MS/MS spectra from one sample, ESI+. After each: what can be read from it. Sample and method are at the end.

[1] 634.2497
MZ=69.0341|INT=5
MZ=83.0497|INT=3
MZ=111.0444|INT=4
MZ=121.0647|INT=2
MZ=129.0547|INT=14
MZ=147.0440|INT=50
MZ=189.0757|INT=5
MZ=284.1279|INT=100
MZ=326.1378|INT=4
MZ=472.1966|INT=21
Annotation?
Likely formula C31H39NO13 ([M+H]+, ion C31H40NO13+). Likely class: Organooxygen compounds. Retention time: 5.2 min.
Peaks:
  69.0341 C4H5O+
  129.0547 C6H9O3+
  147.0440 C9H7O2+
  189.0757 C8H13O5+
  284.1279 C17H18NO3+
  472.1966 C25H30NO8+

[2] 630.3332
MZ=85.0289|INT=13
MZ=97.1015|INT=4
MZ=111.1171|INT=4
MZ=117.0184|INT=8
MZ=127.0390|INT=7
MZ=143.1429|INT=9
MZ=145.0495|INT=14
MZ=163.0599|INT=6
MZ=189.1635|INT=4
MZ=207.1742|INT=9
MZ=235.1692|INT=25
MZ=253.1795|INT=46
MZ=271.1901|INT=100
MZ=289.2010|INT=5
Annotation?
Likely formula C27H48O15 ([M+NH4]+, ion C27H52NO15+). Retention time: 5.2 min.
Peaks:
  85.0289 C4H5O2+
  111.1171 C8H15+
  117.0184 C4H5O4+
  127.0390 C6H7O3+
  143.1429 C9H19O+
  145.0495 C6H9O4+
  163.0599 C6H11O5+
  207.1742 C14H23O+
  235.1692 C15H23O2+
  253.1795 C15H25O3+
  271.1901 C15H27O4+
  289.2010 C15H29O5+

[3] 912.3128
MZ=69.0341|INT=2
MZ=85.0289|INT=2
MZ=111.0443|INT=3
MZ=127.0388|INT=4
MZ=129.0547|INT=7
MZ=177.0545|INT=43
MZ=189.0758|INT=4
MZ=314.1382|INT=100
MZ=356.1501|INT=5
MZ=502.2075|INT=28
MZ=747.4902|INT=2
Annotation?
No confident match or formula. Retention time: 5.2 min.

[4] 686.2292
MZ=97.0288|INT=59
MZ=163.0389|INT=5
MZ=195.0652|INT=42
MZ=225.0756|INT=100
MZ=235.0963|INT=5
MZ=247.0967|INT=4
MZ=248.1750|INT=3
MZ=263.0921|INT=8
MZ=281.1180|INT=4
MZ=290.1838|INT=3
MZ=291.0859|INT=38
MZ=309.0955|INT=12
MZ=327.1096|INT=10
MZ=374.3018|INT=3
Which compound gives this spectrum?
Likely formula C30H36O17 ([M+NH4]+, ion C30H40NO17+). Likely class: Tannins. Retention time: 5.2 min.
Peaks:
  97.0288 C5H5O2+
  163.0389 C9H7O3+
  195.0652 C10H11O4+
  225.0756 C11H13O5+
  235.0963 C13H15O4+
  247.0967 C14H15O4+
  263.0921 C14H15O5+
  291.0859 C15H15O6+
  327.1096 C18H17NO5+•

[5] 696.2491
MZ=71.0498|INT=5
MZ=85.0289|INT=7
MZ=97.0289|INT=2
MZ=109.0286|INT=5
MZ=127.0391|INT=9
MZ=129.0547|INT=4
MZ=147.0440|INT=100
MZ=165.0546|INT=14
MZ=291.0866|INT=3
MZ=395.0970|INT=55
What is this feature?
Likely formula C32H38O16 ([M+NH4]+, ion C32H42NO16+). Likely class: Cinnamic acids and derivatives. Retention time: 5.1 min.
Peaks:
  71.0498 C4H7O+
  85.0289 C4H5O2+
  109.0286 C6H5O2+
  127.0391 C6H7O3+
  147.0440 C9H7O2+
  165.0546 C9H9O3+
  395.0970 C18H19O10+

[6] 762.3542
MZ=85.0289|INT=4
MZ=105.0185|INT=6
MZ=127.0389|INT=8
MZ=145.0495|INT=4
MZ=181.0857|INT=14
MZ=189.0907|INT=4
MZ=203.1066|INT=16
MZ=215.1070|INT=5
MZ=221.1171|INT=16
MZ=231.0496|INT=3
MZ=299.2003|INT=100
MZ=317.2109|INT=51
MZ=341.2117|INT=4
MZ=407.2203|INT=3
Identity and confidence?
Likely formula C35H52O17 ([M+NH4]+, ion C35H56NO17+). Likely class: Prenol lipids. Retention time: 5.1 min.
Peaks:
  85.0289 C4H5O2+
  105.0185 C3H5O4+
  127.0389 C6H7O3+
  181.0857 C10H13O3+
  203.1066 C13H15O2+
  215.1070 C14H15O2+
  221.1171 C13H17O3+
  299.2003 C20H27O2+
  317.2109 C20H29O3+
  341.2117 C22H29O3+

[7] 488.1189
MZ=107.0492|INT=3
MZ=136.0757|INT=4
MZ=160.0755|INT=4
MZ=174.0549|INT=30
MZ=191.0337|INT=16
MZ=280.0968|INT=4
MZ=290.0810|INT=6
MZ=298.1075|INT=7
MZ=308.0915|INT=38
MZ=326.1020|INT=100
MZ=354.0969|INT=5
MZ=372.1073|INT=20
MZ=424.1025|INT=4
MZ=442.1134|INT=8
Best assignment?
Likely formula C23H21NO11 ([M+H]+, ion C23H22NO11+). Likely class: Carboxylic acids and derivatives. Retention time: 5.2 min.
Peaks:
  160.0755 C10H10NO+
  174.0549 C10H8NO2+
  191.0337 C10H7O4+
  280.0968 C17H14NO3+
  290.0810 C18H12NO3+
  298.1075 C17H16NO4+
  308.0915 C18H14NO4+
  326.1020 C18H16NO5+
  354.0969 C19H16NO6+
  372.1073 C19H18NO7+
  442.1134 C22H20NO9+

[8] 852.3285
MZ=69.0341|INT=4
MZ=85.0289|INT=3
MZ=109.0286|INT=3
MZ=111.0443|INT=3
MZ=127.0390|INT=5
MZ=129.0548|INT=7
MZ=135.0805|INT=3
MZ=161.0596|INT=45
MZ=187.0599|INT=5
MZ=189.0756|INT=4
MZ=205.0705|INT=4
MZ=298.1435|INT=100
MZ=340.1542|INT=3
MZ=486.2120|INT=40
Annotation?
Likely formula C40H53NO19 ([M+H]+, ion C40H54NO19+). Likely class: Organooxygen compounds. Retention time: 5.2 min.
Peaks:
  127.0390 C6H7O3+
  129.0548 C6H9O3+
  161.0596 C10H9O2+
  187.0599 C8H11O5+
  189.0756 C8H13O5+
  205.0705 C8H13O6+
  298.1435 C18H20NO3+
  486.2120 C26H32NO8+

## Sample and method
Source: Teucrium scorodonia
Mass spectrometer: Orbitrap Fusion
Run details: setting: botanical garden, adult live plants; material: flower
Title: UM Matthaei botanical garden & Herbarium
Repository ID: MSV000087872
